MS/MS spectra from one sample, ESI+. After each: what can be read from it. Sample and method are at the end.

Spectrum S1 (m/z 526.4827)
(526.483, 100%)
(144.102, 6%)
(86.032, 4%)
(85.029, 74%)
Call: Lipid: CAR 25:0 (C32H63NO4, [M+H]+). RT 18.0 min.
Peak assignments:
  m/z 526.483 precursor
  m/z 144.102 C7H14NO2+
  m/z 85.029 C4H5O2+

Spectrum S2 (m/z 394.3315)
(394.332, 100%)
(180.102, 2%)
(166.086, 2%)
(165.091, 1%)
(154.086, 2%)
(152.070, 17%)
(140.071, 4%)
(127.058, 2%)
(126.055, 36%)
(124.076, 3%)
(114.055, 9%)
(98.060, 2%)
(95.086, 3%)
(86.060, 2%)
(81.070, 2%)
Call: Ion C24H44NO3+, likely [M+H]+ of C24H43NO3; structure open. RT 18.2 min.
Peak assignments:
  m/z 394.332 precursor
  m/z 180.102 C10H14NO2+
  m/z 166.086 C9H12NO2+
  m/z 165.091 C10H13O2+
  m/z 154.086 C8H12NO2+
  m/z 152.070 C8H10NO2+
  m/z 140.071 C7H10NO2+
  m/z 126.055 C6H8NO2+
  m/z 124.076 C7H10NO+
  m/z 114.055 C5H8NO2+
  m/z 98.060 C5H8NO+
  m/z 95.086 C7H11+
  m/z 86.060 C4H8NO+
  m/z 81.070 C6H9+
Candidates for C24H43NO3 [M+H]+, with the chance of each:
  CCC(C)CC(C)CCCCCCCCCCCC(O)=C1C(=O)CN(C)C1=O 0.10
  1-(2-hydroxyethyl)-3-octadec-1-enylpyrrole-2,5-diol, CCCCCCCCCCCCCCCCC=Cc1cc(O)n(CCO)c1O 0.10
  CC(C)CCC(C)CCCCCCCCCCCC(O)=C1C(=O)CN(C)C1=O 0.03
  none of these 0.77

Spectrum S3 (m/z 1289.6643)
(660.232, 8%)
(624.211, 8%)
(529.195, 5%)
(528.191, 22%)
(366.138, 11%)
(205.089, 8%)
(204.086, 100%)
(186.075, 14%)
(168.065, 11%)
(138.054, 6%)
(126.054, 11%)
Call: [M+H]+, C62H100N2O26, CC(=O)NC1C(OC2COC(OC3CCC4(C)C5=C(CCC4C3(C)C)C3CCC(C(C)CC(=O)C=C(C)C)C3(C)CC5)C(OC3OC(COC4OC(CO)C(O)C(O)C4OC4OC(CO)C(O)C(O)C4O)C(O)C(O)C3NC(C)=O)C2O)OC(CO)C(O)C1O, Sarasinoside A1 [level 2] A positional isomer or stereoisomer could give the same spectrum. RT 24.2 min.
Peak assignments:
  m/z 366.138 C14H24NO10+
  m/z 204.086 C8H14NO5+
  m/z 186.075 C8H12NO4+
  m/z 168.065 C8H10NO3+
  m/z 138.054 C7H8NO2+
  m/z 126.054 C6H8NO2+

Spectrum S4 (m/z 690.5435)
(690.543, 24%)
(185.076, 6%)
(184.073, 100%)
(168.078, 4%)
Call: Lipid: PC O-30:1 (C38H76NO7P, [M+H]+). Sum composition; the individual chains are not resolved. RT 24.6 min.
Peak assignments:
  m/z 690.543 precursor
  m/z 184.073 C5H15NO4P+
  m/z 168.078 C5H15NO3P+

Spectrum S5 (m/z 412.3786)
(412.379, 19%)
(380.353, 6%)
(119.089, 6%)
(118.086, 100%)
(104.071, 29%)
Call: Ion C25H50NO3+, likely [M+H]+ of C25H49NO3; structure open. RT 18.0 min.
Peak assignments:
  m/z 412.379 precursor
  m/z 380.353 C24H46NO2+ loss of CH4O
  m/z 118.086 C5H12NO2+
  m/z 104.071 C4H10NO2+

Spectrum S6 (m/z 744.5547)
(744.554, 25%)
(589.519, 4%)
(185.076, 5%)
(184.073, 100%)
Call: The ion is C41H79NO8P+. RT 21.6 min.
Peak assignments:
  m/z 744.554 precursor
  m/z 589.519 C38H69O4+ loss of C3H10NO4P
  m/z 184.073 C5H15NO4P+

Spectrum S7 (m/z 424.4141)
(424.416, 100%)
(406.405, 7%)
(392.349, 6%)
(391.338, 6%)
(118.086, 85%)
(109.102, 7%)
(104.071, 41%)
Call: The ion is C27H54NO2+. RT 17.8 min.
Peak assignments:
  m/z 424.416 precursor
  m/z 406.405 C27H52NO+ loss of H2O
  m/z 118.086 C5H12NO2+
  m/z 109.102 C8H13+
  m/z 104.071 C4H10NO2+

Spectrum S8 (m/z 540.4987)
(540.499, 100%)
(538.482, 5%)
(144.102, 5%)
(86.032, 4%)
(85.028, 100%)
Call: The ion is C33H66NO4+. Class: Fatty Acyls. RT 18.2 min.
Peak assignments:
  m/z 540.499 precursor
  m/z 144.102 C7H14NO2+
  m/z 85.028 C4H5O2+

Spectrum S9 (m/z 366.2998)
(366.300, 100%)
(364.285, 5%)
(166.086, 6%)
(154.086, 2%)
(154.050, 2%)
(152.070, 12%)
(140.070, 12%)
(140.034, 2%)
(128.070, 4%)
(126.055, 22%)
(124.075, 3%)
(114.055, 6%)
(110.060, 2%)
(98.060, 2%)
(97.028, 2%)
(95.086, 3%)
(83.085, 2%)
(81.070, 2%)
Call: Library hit: CCCCCCCCCCCCCCCC(=O)c1c(O)c(C)n(C)c1O; C22H39NO3; [M+H]+. Chain, branch and double-bond positions are not determined. RT 17.7 min.
Peak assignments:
  m/z 366.300 precursor
  m/z 166.086 C9H12NO2+
  m/z 154.086 C8H12NO2+
  m/z 152.070 C8H10NO2+
  m/z 140.070 C7H10NO2+
  m/z 128.070 C6H10NO2+
  m/z 126.055 C6H8NO2+
  m/z 124.075 C7H10NO+
  m/z 114.055 C5H8NO2+
  m/z 110.060 C6H8NO+
  m/z 98.060 C5H8NO+
  m/z 97.028 C5H5O2+
  m/z 95.086 C7H11+
  m/z 83.085 C6H11+
  m/z 81.070 C6H9+

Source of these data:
Organism or sample type: Melophlus (sponge)
Extract: dichloromethane-methanol (1:1)
Method: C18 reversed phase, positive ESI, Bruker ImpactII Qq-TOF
Setting: Guam
Material: frozen sponge tissue
Data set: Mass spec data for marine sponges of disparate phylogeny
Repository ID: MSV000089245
